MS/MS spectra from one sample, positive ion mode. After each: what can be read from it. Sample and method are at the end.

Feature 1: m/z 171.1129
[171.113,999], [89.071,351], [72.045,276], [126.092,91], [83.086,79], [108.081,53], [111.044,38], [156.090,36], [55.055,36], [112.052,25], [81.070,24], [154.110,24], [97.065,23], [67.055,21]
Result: Ion formula C8H15N2O2+; adduct and structure open. Observed at 134 s.

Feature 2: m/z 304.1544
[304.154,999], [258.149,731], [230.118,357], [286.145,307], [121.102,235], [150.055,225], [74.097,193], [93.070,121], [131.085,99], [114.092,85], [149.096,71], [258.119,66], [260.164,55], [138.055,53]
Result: Main product ions: 286.145 C17H20NO3+, 258.149 C16H20NO2+, 230.118 C14H16NO2+, 150.055 C8H8NO2+, 121.102 C9H13+, 74.097 C4H12N+. Likely formula C17H21NO4 ([M+H]+, ion C17H22NO4+). Observed at 151 s.

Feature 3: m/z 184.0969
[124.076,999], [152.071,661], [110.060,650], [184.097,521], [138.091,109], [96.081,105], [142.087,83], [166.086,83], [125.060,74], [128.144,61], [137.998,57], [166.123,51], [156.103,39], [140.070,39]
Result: Assigned ions: 152.071 C8H10NO2+, 142.087 C7H12NO2+, 138.091 C8H12NO+, 124.076 C7H10NO+, 110.060 C6H8NO+, 96.081 C6H10N+. Likely formula C9H13NO3 ([M+H]+, ion C9H14NO3+). Observed at 170 s.

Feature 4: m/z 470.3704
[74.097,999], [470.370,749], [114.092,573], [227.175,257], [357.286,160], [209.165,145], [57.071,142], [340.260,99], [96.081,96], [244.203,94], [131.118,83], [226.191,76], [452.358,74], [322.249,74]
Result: Assigned ions: 357.286 C18H37N4O3+, 209.165 C12H21N2O+, 114.092 C6H12NO+, 74.097 C4H12N+. Likely formula C24H47N5O4 ([M+H]+, ion C24H48N5O4+). Observed at 146 s.
Structure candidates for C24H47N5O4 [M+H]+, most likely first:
- NCCCCCC(=O)NCCCCCC(=O)NCCCCCC(=O)NCCCCCC(N)=O (in silico) 15%
- other 85%

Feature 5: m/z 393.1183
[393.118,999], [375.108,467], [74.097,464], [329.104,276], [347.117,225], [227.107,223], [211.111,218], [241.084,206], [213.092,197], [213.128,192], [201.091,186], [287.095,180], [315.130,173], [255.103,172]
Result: Fragments: 375.108 C19H19O8+, 329.104 C18H17O6+. Ion formula C19H21O9+; adduct and structure open. Observed at 162 s.

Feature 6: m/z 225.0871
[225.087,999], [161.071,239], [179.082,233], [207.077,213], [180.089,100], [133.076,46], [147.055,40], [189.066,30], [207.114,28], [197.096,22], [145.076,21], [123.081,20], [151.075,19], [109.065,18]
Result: Peaks explained: 207.077 C10H11N2O3+, 179.082 C9H11N2O2+, 161.071 C9H9N2O+, 133.076 C8H9N2+. Likely formula C10H12N2O4 ([M+H]+, ion C10H13N2O4+). Observed at 144 s.

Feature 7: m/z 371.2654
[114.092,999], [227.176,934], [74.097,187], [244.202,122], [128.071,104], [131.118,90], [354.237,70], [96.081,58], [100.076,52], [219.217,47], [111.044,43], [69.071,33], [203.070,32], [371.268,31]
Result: Likely formula C18H34N4O4 ([M+H]+, ion C18H35N4O4+). Observed at 154 s.

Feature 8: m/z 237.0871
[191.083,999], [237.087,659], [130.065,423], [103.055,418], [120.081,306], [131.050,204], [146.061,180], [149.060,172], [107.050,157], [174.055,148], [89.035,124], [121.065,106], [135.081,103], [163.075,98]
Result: Fragments: 191.083 C10H11N2O2+, 130.065 C9H8N+. Likely formula C11H12N2O4 ([M+H]+, ion C11H13N2O4+). Observed at 141 s.
Structure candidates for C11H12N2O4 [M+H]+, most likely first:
- N=C(NC(Cc1ccccc1)C(=O)O)C(=O)O (in silico) 6%
- NC(=O)C(=O)NC(Cc1ccccc1)C(=O)O (in silico) 5%
- other 89%

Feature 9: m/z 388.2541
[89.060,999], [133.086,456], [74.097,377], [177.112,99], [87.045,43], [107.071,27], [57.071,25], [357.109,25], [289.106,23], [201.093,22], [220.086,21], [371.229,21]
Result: Fragment formulas: 177.112 C8H17O4+, 133.086 C6H13O3+, 89.060 C4H9O2+. Ion formula C16H38NO9+; adduct and structure open. Observed at 171 s.

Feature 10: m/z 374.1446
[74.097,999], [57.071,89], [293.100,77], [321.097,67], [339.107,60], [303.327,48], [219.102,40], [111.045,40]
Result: Ion formula C16H24NO9+; adduct and structure open. This ion alone may not settle the call. Observed at 166 s.

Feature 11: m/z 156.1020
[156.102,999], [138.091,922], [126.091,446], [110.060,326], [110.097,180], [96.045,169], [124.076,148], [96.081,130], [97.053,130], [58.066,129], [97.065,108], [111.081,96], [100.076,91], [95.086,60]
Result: Peaks explained: 138.091 C8H12NO+, 126.091 C7H12NO+, 110.097 C7H12N+, 110.060 C6H8NO+. Likely formula C8H13NO2 ([M+H]+, ion C8H14NO2+). Observed at 139 s.

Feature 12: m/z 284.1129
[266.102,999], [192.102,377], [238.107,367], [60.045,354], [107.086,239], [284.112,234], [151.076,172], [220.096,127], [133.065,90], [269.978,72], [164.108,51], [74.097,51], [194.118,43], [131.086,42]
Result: Assigned ions: 266.102 C13H16NO5+, 192.102 C11H14NO2+. Likely formula C13H17NO6 ([M+H]+, ion C13H18NO6+). Observed at 147 s.

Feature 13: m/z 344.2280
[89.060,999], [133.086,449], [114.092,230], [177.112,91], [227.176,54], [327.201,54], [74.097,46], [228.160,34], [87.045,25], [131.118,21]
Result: Main product ions: 177.112 C8H17O4+, 133.086 C6H13O3+, 89.060 C4H9O2+. Ion formula C14H34NO8+; adduct and structure open. Observed at 150 s.

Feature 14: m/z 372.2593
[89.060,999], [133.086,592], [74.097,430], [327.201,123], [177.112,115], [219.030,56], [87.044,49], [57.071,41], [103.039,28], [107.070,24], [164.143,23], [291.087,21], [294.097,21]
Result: Peaks explained: 177.112 C8H17O4+, 133.086 C6H13O3+, 89.060 C4H9O2+. Ion formula C16H38NO8+; adduct and structure open. Likely class: Organooxygen compounds. Observed at 151 s.

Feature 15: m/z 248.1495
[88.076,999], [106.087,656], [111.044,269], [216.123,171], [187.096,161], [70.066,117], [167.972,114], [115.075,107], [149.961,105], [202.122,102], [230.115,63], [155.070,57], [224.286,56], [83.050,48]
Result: Assigned ions: 216.123 C10H18NO4+, 111.044 C6H7O2+, 106.087 C4H12NO2+, 88.076 C4H10NO+. Likely formula C11H21NO5 ([M+H]+, ion C11H22NO5+). Observed at 141 s.
Structure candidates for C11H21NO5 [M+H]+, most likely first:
- 7-[bis(2-hydroxyethyl)amino]-7-oxoheptanoic acid, O=C(O)CCCCCC(=O)N(CCO)CCO 8%
- O=C(O)CCCCCC(=O)OCCNCCO (in silico) 6%
- other 86%

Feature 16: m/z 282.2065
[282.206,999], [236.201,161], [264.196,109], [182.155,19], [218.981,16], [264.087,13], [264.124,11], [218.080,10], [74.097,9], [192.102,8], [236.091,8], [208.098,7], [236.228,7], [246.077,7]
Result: Peaks explained: 264.196 C16H26NO2+, 236.201 C15H26NO+. Ion formula C16H28NO3+; adduct and structure open. Observed at 157 s.

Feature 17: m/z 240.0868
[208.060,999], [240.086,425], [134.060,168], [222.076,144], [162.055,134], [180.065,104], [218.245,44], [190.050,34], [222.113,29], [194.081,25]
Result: Fragments: 208.060 C10H10NO4+, 134.060 C8H8NO+. Likely formula C11H13NO5 ([M+H]+, ion C11H14NO5+). Observed at 172 s.

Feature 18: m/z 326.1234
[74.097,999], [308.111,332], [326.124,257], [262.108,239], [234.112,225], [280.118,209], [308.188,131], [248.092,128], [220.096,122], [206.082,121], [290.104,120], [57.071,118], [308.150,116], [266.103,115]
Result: Assigned ions: 262.108 C14H16NO4+, 234.112 C13H16NO3+, 74.097 C4H12N+. Likely formula C15H19NO7 ([M+H]+, ion C15H20NO7+). Observed at 172 s.

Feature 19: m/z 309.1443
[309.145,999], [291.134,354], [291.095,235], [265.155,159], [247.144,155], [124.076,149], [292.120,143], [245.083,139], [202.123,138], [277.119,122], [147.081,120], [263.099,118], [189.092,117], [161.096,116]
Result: Ion formula C15H21N2O5+; adduct and structure open. Observed at 137 s.

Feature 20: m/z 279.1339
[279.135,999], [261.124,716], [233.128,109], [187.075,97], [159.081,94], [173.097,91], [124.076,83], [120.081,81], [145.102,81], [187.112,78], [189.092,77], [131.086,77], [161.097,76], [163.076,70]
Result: Assigned ions: 261.124 C14H17N2O3+, 233.128 C13H17N2O2+. Best ion formula, uncertain: C14H19N2O4+. Observed at 171 s.

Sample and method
Source given for the study: environmental samples
MS platform: Q Exactive HF
Preparation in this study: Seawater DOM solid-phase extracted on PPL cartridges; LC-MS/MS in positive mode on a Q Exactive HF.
Sample metadata: material: seawater dissolved organic matter; setting: incubation experiment E2; extract: PPL solid-phase extraction; method: LC-MS/MS positive mode, Q Exactive HF
Dataset: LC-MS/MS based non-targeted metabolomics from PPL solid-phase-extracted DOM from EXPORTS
